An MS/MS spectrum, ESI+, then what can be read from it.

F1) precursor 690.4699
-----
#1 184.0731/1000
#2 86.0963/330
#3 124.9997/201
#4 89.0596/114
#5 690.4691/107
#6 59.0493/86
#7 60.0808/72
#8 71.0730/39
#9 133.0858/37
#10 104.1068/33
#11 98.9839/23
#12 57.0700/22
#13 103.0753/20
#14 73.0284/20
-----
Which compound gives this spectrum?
Ion formula C36H69NO9P+; adduct and structure open. This ion alone may not settle the call. Elutes at 8.9 min.
Peak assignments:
- m/z 59.0493 C3H7O+
- m/z 60.0808 C3H10N+
- m/z 86.0963 C5H12N+
- m/z 124.9997 C2H6O4P+
- m/z 184.0731 C5H15NO4P+
- m/z 690.4691 precursor

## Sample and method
Source: Mus musculus
Instrument: Q Exactive
Genotype: wild type
Material: blood serum
Extract: 70% methanol
Title: BAAT knockout mouse metabolome
Repository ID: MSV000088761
